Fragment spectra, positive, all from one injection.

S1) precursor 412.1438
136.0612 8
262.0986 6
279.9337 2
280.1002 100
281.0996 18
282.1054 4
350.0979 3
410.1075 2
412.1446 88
Likely formula C16H21N5O8 ([M+H]+, ion C16H22N5O8+). tR 2.0 min.
Structure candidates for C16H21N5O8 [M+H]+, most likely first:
  O=C(O)CCCC(Nc1ncnc2c1ncn2C1OC(CO)C(O)C1O)C(=O)O (in silico), p=0.16
  CC1(C(=O)[O-])Nc2c3ncn(C4OC(CO)C(O)C4O)c3nc[n+]2C(C)(O)C1O, p=0.08
  other, p=0.76

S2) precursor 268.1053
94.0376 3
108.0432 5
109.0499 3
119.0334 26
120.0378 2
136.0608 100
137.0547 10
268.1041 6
Likely formula C10H13N5O4 ([M+H]+, ion C10H14N5O4+). Class: Purine nucleosides. tR 2.0 min.
Peak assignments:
  m/z 108.0432 C6H6NO+
  m/z 136.0608 C5H6N5+
  m/z 137.0547 C3H9N2O4+
  m/z 268.1041 C10H14N5O4+ precursor
Structure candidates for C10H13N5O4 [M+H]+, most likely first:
  Adenosine, Nc1ncnc2c1ncn2C1OC(CO)C(O)C1O, p=0.30
  Nc1ncnc2c1ncn2C(CO)OC(C=O)CO, p=0.05
  4-(6-aminopurin-9-yl)-2-(hydroxymethyl)oxolane-3,4-diol, Nc1ncnc2c1ncn2C1(O)COC(CO)C1O, p=0.05
  2-(hydroxymethyl)-5-(2-imino-1H-purin-9-yl)oxolane-3,4-diol, N=c1nc2c(c[nH]1)ncn2C1OC(CO)C(O)C1O, p=0.03
  other, p=0.57

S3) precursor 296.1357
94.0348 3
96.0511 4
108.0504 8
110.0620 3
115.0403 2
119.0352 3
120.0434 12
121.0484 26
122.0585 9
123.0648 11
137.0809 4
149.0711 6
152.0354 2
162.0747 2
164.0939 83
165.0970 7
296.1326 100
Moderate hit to N6,N6-Dimethyladenosine, CN(C)c1ncnc2c1ncn2C1OC(CO)C(O)C1O; C12H17N5O4 as [M+H]+. The formula is firmer than the structure. Belongs to Nucleosides, nucleotides, and analogues > Purine nucleosides. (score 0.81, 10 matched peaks). tR 4.7 min.
Peak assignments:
  m/z 120.0434 C7H6NO+
  m/z 121.0484 C4H9O4+
  m/z 122.0585 C7H8NO+
  m/z 149.0711 C8H9N2O+
  m/z 162.0747 C6H12NO4+
  m/z 296.1326 C12H18N5O4+ precursor

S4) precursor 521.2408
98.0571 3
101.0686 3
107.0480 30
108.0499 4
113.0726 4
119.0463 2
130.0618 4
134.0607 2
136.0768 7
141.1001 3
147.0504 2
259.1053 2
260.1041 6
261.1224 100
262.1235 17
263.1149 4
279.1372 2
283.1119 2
The ion is C28H33N4O6+. Class: Carboxylic acids and derivatives. tR 5.5 min.
Peak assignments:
  m/z 107.0480 C7H7O+
  m/z 136.0768 C8H10NO+
  m/z 261.1224 C14H17N2O3+

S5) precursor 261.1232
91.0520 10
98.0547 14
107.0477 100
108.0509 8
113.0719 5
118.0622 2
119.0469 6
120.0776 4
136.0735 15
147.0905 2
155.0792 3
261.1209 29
Tentative: cyclo(tyrosyl-prolyl) (C14H16N2O3, [M+H]+), O=C1C(Cc2ccc(O)cc2)N=C(O)C2CCCN12, or a close isomer. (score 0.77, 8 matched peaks). tR 5.7 min.
Peak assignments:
  m/z 91.0520 C7H7+
  m/z 107.0477 C7H7O+
  m/z 113.0719 C5H9N2O+
  m/z 119.0469 C8H7O+
  m/z 136.0735 C8H10NO+
  m/z 155.0792 C7H11N2O2+
  m/z 261.1209 C14H17N2O3+ precursor

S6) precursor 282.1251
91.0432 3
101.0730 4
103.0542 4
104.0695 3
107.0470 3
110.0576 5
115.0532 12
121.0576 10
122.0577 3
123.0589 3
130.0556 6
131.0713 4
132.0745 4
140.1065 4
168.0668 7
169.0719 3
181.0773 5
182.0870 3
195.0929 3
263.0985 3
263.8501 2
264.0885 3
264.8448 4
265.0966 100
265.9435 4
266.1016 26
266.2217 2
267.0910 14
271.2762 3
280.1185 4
The ion is C16H16N3O2+. tR 6.3 min.
Peak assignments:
  m/z 110.0576 C6H8NO+
  m/z 115.0532 C9H7+
  m/z 181.0773 C12H9N2+
  m/z 265.0966 C16H13N2O2+ loss of NH3

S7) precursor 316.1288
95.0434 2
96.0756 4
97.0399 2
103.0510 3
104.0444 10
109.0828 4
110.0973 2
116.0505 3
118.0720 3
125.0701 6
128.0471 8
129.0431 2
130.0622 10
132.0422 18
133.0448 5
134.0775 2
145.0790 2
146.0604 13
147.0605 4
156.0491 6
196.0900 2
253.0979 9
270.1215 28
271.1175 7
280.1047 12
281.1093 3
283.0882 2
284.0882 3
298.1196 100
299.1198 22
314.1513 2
Likely formula C16H17N3O4 ([M+H]+, ion C16H18N3O4+). tR 6.6 min.
Peak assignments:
  m/z 125.0701 C6H9N2O+
  m/z 128.0471 C9H6N+
  m/z 132.0422 C8H6NO+
  m/z 146.0604 C9H8NO+
  m/z 253.0979 C15H13N2O2+ loss of CH5NO2
  m/z 270.1215 C15H16N3O2+ loss of CH2O2
  m/z 280.1047 C16H14N3O2+ loss of 2 H2O
  m/z 298.1196 C16H16N3O3+ loss of H2O
Structure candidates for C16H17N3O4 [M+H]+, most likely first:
  Asperochramide D, O=C1NC(CC2(O)C(=O)Nc3ccccc32)C(=O)N2CCCC12, p=0.19
  O=C1C2CCCN2C(=O)C2(O)CC3(O)c4ccccc4NC3N12 (in silico), p=0.03
  O=C1C2C(O)C3(O)c4ccccc4NC3N2C(=O)C2CCCN12 (in silico), p=0.03
  other, p=0.75

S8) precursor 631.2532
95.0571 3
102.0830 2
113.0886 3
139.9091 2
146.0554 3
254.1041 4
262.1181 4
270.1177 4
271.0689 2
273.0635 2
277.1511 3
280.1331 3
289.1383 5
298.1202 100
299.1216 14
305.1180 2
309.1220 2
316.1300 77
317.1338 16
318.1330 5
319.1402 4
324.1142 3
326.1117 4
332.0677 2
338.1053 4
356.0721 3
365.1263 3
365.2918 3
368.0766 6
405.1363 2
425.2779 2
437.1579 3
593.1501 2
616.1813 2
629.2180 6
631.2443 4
The ion is C32H35N6O8+. tR 6.7 min.

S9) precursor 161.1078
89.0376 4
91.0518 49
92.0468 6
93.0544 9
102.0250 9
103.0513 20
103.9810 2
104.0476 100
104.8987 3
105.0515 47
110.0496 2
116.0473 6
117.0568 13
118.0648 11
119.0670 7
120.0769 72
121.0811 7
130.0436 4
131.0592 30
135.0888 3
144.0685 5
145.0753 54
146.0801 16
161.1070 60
Likely formula C10H12N2 ([M+H]+, ion C10H13N2+). tR 6.8 min.
Peak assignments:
  m/z 104.0476 C7H6N+ loss of C3H7N
  m/z 116.0473 C8H6N+ loss of C2H7N
  m/z 118.0648 C8H8N+ loss of C2H5N
  m/z 131.0592 C8H7N2+ loss of C2H6
  m/z 145.0753 C9H9N2+ loss of CH4
  m/z 161.1070 C10H13N2+ precursor
Structure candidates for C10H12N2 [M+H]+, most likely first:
  2,5,6-Trimethylbenzimidazole, Cc1nc2cc(C)c(C)cc2[nH]1, p=0.10
  other, p=0.90

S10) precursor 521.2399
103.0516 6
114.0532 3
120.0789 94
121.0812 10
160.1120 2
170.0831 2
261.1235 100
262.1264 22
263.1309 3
The ion is C28H33N4O6+. Class: Carboxylic acids and derivatives. tR 6.8 min.
Peak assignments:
  m/z 103.0516 C3H7N2O2+
  m/z 120.0789 C8H10N+

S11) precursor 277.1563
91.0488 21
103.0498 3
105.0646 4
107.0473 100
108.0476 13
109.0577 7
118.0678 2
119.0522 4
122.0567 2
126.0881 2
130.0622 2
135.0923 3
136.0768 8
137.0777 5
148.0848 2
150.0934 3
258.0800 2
C15H20N2O3, [M+H]+: Cyclo(Tyr-Leu) or an isomer (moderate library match). CC(C)CC1NC(=O)C(Cc2ccc(O)cc2)NC1=O. Class: Organic acids and derivatives > Carboxylic acids and derivatives. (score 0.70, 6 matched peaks). tR 7.1 min.
Peak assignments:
  m/z 91.0488 C2H7N2O2+
  m/z 103.0498 C3H7N2O2+
  m/z 107.0473 C7H7O+
  m/z 136.0768 C8H10NO+

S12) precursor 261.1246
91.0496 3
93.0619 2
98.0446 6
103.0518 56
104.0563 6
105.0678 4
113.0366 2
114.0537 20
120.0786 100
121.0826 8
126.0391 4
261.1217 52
Tentative: cyclo(Phe-4-Hyp) (C14H16N2O3, [M+H]+), O=C1NC(Cc2ccccc2)C(=O)N2CC(O)CC12, or a close isomer. (Organic acids and derivatives / Carboxylic acids and derivatives). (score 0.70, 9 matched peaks). tR 7.3 min.
Peak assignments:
  m/z 103.0518 C8H7+
  m/z 105.0678 C8H9+
  m/z 113.0366 C9H5+
  m/z 114.0537 C5H8NO2+
  m/z 120.0786 C8H10N+
  m/z 261.1217 C14H17N2O3+ precursor

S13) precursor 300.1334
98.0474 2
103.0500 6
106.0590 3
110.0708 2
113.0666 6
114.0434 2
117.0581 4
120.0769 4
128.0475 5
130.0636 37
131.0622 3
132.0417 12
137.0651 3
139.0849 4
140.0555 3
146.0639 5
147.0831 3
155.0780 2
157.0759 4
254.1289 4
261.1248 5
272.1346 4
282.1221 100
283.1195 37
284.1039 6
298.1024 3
Likely formula C16H17N3O3 ([M+H]+, ion C16H18N3O3+). tR 7.4 min.
Peak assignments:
  m/z 103.0500 C3H7N2O2+
  m/z 128.0475 C9H6N+
  m/z 130.0636 C9H8N+
  m/z 132.0417 C3H6N3O3+
  m/z 139.0849 C7H11N2O+
  m/z 254.1289 C15H16N3O+ loss of CH2O2
  m/z 261.1248 C14H17N2O3+ loss of C2HN
  m/z 282.1221 C16H16N3O2+ loss of H2O
  m/z 284.1039 C15H14N3O3+ loss of CH4
Structure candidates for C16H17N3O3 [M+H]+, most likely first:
  O=C1C2CC3(O)c4ccccc4NC3N2C(=O)C2CCCN12, p=0.48
  other, p=0.52

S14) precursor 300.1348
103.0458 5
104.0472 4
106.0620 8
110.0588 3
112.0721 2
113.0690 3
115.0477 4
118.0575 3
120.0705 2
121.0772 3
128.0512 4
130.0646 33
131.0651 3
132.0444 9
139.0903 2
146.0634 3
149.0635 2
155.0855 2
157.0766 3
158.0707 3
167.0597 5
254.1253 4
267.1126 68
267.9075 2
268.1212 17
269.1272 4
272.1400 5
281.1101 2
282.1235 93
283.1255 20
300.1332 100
The ion is C16H18N3O3+. tR 8.6 min.
Peak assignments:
  m/z 104.0472 C7H6N+
  m/z 130.0646 C9H8N+
  m/z 132.0444 C8H6NO+
  m/z 167.0597 C11H7N2+
  m/z 254.1253 C15H16N3O+ loss of CH2O2
  m/z 272.1400 C15H18N3O2+ loss of CO
  m/z 282.1235 C16H16N3O2+ loss of H2O

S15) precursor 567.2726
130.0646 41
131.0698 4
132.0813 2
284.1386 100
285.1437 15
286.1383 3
The ion is C32H35N6O4+. Class: Carboxylic acids and derivatives. tR 9.4 min.
Peak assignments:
  m/z 130.0646 C9H8N+
  m/z 284.1386 C16H18N3O2+

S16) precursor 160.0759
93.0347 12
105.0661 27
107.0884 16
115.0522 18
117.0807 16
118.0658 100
Likely formula C10H9NO ([M+H]+, ion C10H10NO+). tR 10.6 min.
Peak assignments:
  m/z 93.0347 C6H5O+ loss of C4H5N
  m/z 115.0522 C9H7+ loss of CH3NO
  m/z 118.0658 C8H8N+ loss of C2H2O
Structure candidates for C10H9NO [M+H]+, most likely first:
  Indole-3-acetaldehyde, O=CCc1c[nH]c2ccccc12, p=0.30
  N-Acetylindole, CC(=O)n1ccc2ccccc21, p=0.04
  other, p=0.66

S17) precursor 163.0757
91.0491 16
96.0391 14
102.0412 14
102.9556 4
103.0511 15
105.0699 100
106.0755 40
Likely formula C10H10O2 ([M+H]+, ion C10H11O2+). tR 11.5 min.
Peak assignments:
  m/z 105.0699 C8H9+ loss of C2H2O2
Structure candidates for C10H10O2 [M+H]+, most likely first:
  Safrole, C=CCc1ccc2c(c1)OCO2, p=0.35
  Isosafrole, CC=Cc1ccc2c(c1)OCO2, p=0.07
  other, p=0.58

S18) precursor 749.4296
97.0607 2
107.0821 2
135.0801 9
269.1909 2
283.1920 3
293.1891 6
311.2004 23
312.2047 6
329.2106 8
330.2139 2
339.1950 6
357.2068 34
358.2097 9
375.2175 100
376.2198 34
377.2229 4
The ion is C44H61O10+. Class: Steroids and steroid derivatives. tR 11.7 min.
Peak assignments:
  m/z 135.0801 C9H11O+
  m/z 293.1891 C21H25O+
  m/z 311.2004 C21H27O2+
  m/z 329.2106 C21H29O3+
  m/z 339.1950 C22H27O3+
  m/z 375.2175 C22H31O5+

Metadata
Sample origin: Bacteria (unidentified marine isolate)
MS platform: micrOTOF-Q II
Material: bacterial culture extract
Extract: ethyl acetate
Insecticidal activity class: C
Method: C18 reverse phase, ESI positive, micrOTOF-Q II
Medium: A1 liquid medium
Project: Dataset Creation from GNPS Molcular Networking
Tags: Marine, Bacteria
